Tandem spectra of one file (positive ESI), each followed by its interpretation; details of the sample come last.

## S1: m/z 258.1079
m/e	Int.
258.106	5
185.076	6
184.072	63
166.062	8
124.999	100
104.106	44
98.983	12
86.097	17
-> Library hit: Glycero-3-phosphocholine; C8H20NO6P; [M+H]+; C[N+](C)(C)CCOP(=O)([O-])OCC(O)CO. No standard was run, so an isomer is possible. Class: Lipids and lipid-like molecules / Glycerophospholipids. Retention time: 16 s.
Peak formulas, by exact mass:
  m/z 86.097 C5H12N+
  m/z 98.983 H4O4P+
  m/z 104.106 C5H14NO+ choline
  m/z 124.999 C2H6O4P+
  m/z 166.062 C5H13NO3P+ loss of C3H8O3
  m/z 184.072 C5H15NO4P+ phosphocholine head group
  m/z 258.106 C8H21NO6P+ (precursor)

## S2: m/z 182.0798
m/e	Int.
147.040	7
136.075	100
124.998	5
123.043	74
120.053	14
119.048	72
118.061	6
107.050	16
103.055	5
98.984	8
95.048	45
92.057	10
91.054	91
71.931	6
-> [M+H]+ of Tyrosine (C9H11NO3); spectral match. NC(Cc1ccc(O)cc1)C(=O)O. (Carboxylic acids and derivatives). Retention time: 21 s.
Peak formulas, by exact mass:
  m/z 91.054 C7H7+ benzyl/tropylium
  m/z 95.048 C6H7O+ loss of C3H5NO2
  m/z 119.048 C8H7O+ loss of CH5NO2
  m/z 123.043 C7H7O2+ loss of C2H5NO
  m/z 136.075 C8H10NO+ tyrosine immonium

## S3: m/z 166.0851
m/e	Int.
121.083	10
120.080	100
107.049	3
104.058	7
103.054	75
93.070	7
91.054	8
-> C9H11NO2, seen as [M+H]+. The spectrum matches Phenylalanine, NC(Cc1ccccc1)C(=O)O (MSI level 2). Class: Organic acids and derivatives / Carboxylic acids and derivatives. Retention time: 27 s.
Peak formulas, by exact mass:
  m/z 91.054 C7H7+ benzyl/tropylium
  m/z 103.054 C8H7+ loss of CH5NO2
  m/z 107.049 C7H7O+ loss of C2H5NO
  m/z 120.080 C8H10N+ phenylalanine immonium

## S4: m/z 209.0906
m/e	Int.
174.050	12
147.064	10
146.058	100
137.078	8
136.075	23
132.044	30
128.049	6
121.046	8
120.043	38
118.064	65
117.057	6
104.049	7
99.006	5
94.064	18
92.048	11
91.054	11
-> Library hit: Kynurenine; C10H12N2O3; [M+H]+; C(=O)(O)C(N)CC(=O)c1ccccc1N. Retention time: 29 s.
Peak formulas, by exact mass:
  m/z 91.054 C7H7+
  m/z 92.048 C6H6N+
  m/z 94.064 C6H8N+
  m/z 104.049 C7H6N+
  m/z 118.064 C8H8N+ loss of C2H5NO3
  m/z 120.043 C7H6NO+ loss of C3H7NO2
  m/z 128.049 C9H6N+ loss of CH7NO3
  m/z 132.044 C8H6NO+ loss of C2H7NO2
  m/z 136.075 C8H10NO+ loss of C2H3NO2

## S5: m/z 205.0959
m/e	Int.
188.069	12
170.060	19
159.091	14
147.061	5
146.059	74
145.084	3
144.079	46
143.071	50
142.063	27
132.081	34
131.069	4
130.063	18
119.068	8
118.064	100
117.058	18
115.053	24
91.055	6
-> Level 2: Tryptophan | C11H12N2O2 | [M+H]+ | NC(Cc1c[nH]c2ccccc12)C(=O)O Isomers are not excluded. Retention time: 47 s.
Peak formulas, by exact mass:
  m/z 115.053 C9H7+ loss of C2H6N2O2
  m/z 118.064 C8H8N+ loss of C3H5NO2
  m/z 130.063 C9H8N+ indolylmethyl (quinolinium)
  m/z 132.081 C9H10N+ loss of C2H3NO2
  m/z 142.063 C10H8N+ loss of CH5NO2
  m/z 143.071 C10H9N+•
  m/z 146.059 C9H8NO+ loss of C2H5NO
  m/z 159.091 C10H11N2+ tryptophan immonium
  m/z 170.060 C11H8NO+ loss of H2O + NH3
  m/z 188.069 C11H10NO2+ loss of NH3

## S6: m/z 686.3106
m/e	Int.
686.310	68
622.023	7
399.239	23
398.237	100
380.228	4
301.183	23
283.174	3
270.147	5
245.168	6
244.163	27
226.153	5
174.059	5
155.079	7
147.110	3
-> Ion C29H48N7O10S+, likely [M+H]+ of C29H47N7O10S; structure open. Class: Polypeptides. Retention time: 129 s.
Ranked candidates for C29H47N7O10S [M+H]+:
  CSCCC(NC(C)=O)C(=O)NC(CC(=O)O)C(=O)N1CCCC1C(=O)NCC(=O)N1CCCC1C(=O)NC(CCCCN)C(=O)O (in silico) 21%
  something else 79%
Peak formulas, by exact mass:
  m/z 226.153 C11H20N3O2+
  m/z 244.163 C11H22N3O3+
  m/z 686.310 C29H48N7O10S+ (precursor)

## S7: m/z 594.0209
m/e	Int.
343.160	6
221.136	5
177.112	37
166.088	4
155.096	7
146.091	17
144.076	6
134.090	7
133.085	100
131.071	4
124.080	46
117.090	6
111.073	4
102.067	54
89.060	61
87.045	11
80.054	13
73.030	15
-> C19H15F2KN7O9S+ fits the precursor and fragments; [M+K]+ of C19H15F2N7O9S. Structure not assigned. Retention time: 262 s.
Peak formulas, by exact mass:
  m/z 89.060 C4H9O2+

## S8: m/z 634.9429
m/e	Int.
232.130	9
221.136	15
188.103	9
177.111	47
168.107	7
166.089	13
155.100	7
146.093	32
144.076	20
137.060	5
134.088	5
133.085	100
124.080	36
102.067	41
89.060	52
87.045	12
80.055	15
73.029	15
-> Unassigned. Retention time: 300 s.

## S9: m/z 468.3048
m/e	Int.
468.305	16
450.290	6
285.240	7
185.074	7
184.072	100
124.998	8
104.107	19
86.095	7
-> Lipid: LPC 14:0 (C22H46NO7P, [M+H]+). Retention time: 341 s.
Peak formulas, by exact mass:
  m/z 86.095 C5H12N+
  m/z 184.072 C5H15NO4P+
  m/z 285.240 C17H33O3+
  m/z 468.305 C22H47NO7P+ (precursor)

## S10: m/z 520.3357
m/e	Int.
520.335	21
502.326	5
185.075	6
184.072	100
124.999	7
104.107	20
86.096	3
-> Fragments are those of a lysophosphatidylcholine. Mass fits LPC 18:2, C26H50NO7P, as [M+H]+. Double-bond position and branching are not determined. Retention time: 362 s.
Peak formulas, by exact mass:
  m/z 104.107 C5H14NO+
  m/z 124.999 C2H6O4P+
  m/z 184.072 C5H15NO4P+
  m/z 502.326 C26H49NO6P+ loss of H2O
  m/z 520.335 C26H51NO7P+ (precursor)

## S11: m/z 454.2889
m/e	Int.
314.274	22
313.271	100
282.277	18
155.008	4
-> LPE 16:0, C21H44NO7P, [M+H]+; lysophosphatidylethanolamine by its class-specific fragments. Branching and the place of the chain on the backbone are not determined. Retention time: 369 s.
Peak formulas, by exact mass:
  m/z 282.277 C18H36NO+
  m/z 313.271 C19H37O3+

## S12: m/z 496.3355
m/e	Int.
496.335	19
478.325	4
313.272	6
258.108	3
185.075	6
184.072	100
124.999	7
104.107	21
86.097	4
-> LPC 16:0, C24H50NO7P, [M+H]+; lysophosphatidylcholine by its class-specific fragments. Retention time: 370 s.
Peak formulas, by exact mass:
  m/z 104.107 C5H14NO+
  m/z 124.999 C2H6O4P+
  m/z 184.072 C5H15NO4P+
  m/z 313.272 C19H37O3+
  m/z 478.325 C24H49NO6P+ loss of H2O
  m/z 496.335 C24H51NO7P+ (precursor)

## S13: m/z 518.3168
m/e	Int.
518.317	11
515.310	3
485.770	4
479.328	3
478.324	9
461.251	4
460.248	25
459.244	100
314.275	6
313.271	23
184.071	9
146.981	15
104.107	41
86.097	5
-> Lipid LPC 16:0 (C24H50NO7P, [M+Na]+); chains and positions are not fixed. Retention time: 371 s.
Peak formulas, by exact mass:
  m/z 86.097 C5H12N+
  m/z 104.107 C5H14NO+
  m/z 146.981 C2H5NaO4P+
  m/z 313.271 C19H37O3+
  m/z 459.244 C21H41NaO7P+ loss of C3H9N

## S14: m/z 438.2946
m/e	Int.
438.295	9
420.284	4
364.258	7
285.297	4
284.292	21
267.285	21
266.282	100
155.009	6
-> Lipid LPE O-16:1 (C21H44NO6P, [M+H]+), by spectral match. Belongs to ether lysophosphatidylethanolamine. Retention time: 377 s.
Peak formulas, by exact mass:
  m/z 155.009 C3H8O5P+
  m/z 266.282 C18H36N+
  m/z 284.292 C18H38NO+
  m/z 364.258 C18H39NO4P+ loss of C3H6O2
  m/z 420.284 C21H43NO5P+ loss of H2O
  m/z 438.295 C21H45NO6P+ (precursor)

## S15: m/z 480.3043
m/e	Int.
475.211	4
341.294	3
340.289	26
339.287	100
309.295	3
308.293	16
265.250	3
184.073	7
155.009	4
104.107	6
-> Composition C23H47NO7P+; not identified further. Class: Glycerophospholipids. Retention time: 377 s.
Peak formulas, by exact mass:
  m/z 104.107 C5H14NO+
  m/z 155.009 C3H8O5P+
  m/z 184.073 C5H15NO4P+
  m/z 308.293 C20H38NO+
  m/z 339.287 C21H39O3+

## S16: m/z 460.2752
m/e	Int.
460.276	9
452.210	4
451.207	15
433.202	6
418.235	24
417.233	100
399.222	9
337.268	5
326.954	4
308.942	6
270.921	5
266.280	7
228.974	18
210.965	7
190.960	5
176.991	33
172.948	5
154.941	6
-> Lipid LPE O-16:1 (C21H44NO6P, [M+Na]+); chains and positions are not fixed. This ion alone may not settle the call. Retention time: 378 s.
Peak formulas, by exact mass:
  m/z 176.991 C3H7NaO5P+
  m/z 337.268 C19H38NaO3+
  m/z 417.233 C19H39NaO6P+ loss of C2H5N
  m/z 460.276 C21H44NNaO6P+ (precursor)

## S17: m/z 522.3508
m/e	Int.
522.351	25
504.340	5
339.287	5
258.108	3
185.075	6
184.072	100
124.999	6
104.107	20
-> Fragments are those of a lysophosphatidylcholine. Mass fits LPC 18:1, C26H52NO7P, as [M+H]+. Retention time: 379 s.
Peak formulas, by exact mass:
  m/z 104.107 C5H14NO+
  m/z 124.999 C2H6O4P+
  m/z 184.072 C5H15NO4P+
  m/z 339.287 C21H39O3+
  m/z 504.340 C26H51NO6P+ loss of H2O
  m/z 522.351 C26H53NO7P+ (precursor)

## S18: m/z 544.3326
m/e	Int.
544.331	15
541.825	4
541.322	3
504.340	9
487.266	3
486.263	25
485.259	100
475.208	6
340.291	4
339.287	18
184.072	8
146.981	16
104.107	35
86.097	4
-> Tentative: LPC 18:1 (C26H52NO7P, [M+Na]+). Retention time: 380 s.
Peak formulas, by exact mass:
  m/z 86.097 C5H12N+
  m/z 104.107 C5H14NO+
  m/z 146.981 C2H5NaO4P+
  m/z 339.287 C21H39O3+
  m/z 485.259 C23H43NaO7P+ loss of C3H9N

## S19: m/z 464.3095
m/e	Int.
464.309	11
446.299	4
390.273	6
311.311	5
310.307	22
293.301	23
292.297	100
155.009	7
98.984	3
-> Ion C23H47NO6P+, likely [M+H]+ of C23H46NO6P; structure open. Class: Glycerophospholipids. Retention time: 387 s.
Ranked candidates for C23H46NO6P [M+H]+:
  CCCCCC=CCC=CCCCCCCCCNCCOP(=O)(O)OCC(O)CO (in silico) 14%
  something else 86%
Peak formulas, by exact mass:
  m/z 155.009 C3H8O5P+
  m/z 292.297 C20H38N+
  m/z 310.307 C20H40NO+
  m/z 390.273 C20H41NO4P+ loss of C3H6O2
  m/z 446.299 C23H45NO5P+ loss of H2O
  m/z 464.309 C23H47NO6P+ (precursor)

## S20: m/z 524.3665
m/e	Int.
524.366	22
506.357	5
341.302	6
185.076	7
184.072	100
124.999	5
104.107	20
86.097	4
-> Level 3: LPC 18:0 | C26H54NO7P | [M+H]+. Retention time: 398 s.
Peak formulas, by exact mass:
  m/z 104.107 C5H14NO+
  m/z 124.999 C2H6O4P+
  m/z 184.072 C5H15NO4P+
  m/z 341.302 C21H41O3+
  m/z 506.357 C26H53NO6P+ loss of H2O
  m/z 524.366 C26H55NO7P+ (precursor)

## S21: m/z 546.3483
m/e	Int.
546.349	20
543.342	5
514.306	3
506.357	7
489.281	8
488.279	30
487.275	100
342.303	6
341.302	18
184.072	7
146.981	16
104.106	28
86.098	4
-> C26H54NO7P, [M+Na]+: LPC 18:0 or an isomer (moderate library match). Retention time: 398 s.
Peak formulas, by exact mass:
  m/z 104.106 C5H14NO+
  m/z 146.981 C2H5NaO4P+
  m/z 341.302 C21H41O3+
  m/z 487.275 C23H45NaO7P+ loss of C3H9N
  m/z 546.349 C26H54NNaO7P+ (precursor)

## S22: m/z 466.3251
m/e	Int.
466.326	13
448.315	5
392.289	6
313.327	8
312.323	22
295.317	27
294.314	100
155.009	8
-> Ion C23H49NO6P+, likely [M+H]+ of C23H48NO6P; structure open. Class: Glycerophospholipids. Retention time: 405 s.
Ranked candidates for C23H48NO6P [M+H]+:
  CCCCCCCCC=CCCCCCCCCNCCOP(=O)(O)OCC(O)CO (in silico) 9%
  something else 91%
Peak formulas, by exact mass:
  m/z 155.009 C3H8O5P+
  m/z 294.314 C20H40N+
  m/z 392.289 C20H43NO4P+ loss of C3H6O2
  m/z 448.315 C23H47NO5P+ loss of H2O
  m/z 466.326 C23H49NO6P+ (precursor)

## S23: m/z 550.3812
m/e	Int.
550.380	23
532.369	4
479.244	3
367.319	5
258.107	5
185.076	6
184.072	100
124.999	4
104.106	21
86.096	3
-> [M+H]+ of LPC 20:1, C28H56NO7P (rule-based lipid annotation). Double-bond position and branching are not determined. Retention time: 406 s.
Peak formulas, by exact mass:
  m/z 104.106 C5H14NO+
  m/z 184.072 C5H15NO4P+
  m/z 367.319 C23H43O3+
  m/z 550.380 C28H57NO7P+ (precursor)

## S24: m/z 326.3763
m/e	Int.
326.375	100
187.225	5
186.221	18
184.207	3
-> Didecyl-dimethylammonium, CCCCCCCCCC[N+](C)(C)CCCCCCCCCC or a close isomer (C22H48N, [M]+). Class: Organonitrogen compounds. Retention time: 424 s.
Ranked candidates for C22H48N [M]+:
  Didecyl-dimethylammonium, CCCCCCCCCC[N+](C)(C)CCCCCCCCCC 96%
  something else 4%
Peak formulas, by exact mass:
  m/z 186.221 C12H28N+
  m/z 326.375 C22H48N+ (precursor)

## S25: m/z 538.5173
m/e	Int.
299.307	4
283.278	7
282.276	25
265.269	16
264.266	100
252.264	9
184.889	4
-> Level 3: Cer 18:1;O2/16:0 | C34H67NO3 | [M+H]+. Retention time: 570 s.
Peak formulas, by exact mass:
  m/z 264.266 C18H34N+

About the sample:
Sample origin: Homo sapiens
Mass spectrometer: impact
Study design: Metabolomics of intestinal biopsies from people with inflammatory bowel disease (IBD), sampled at several time points. Runs include blanks, solvent tests, standard mixes and a pooled QC alongside the biopsy samples.
Clinical group: inflammatory bowel disease
Material: intestinal biopsy
Accession: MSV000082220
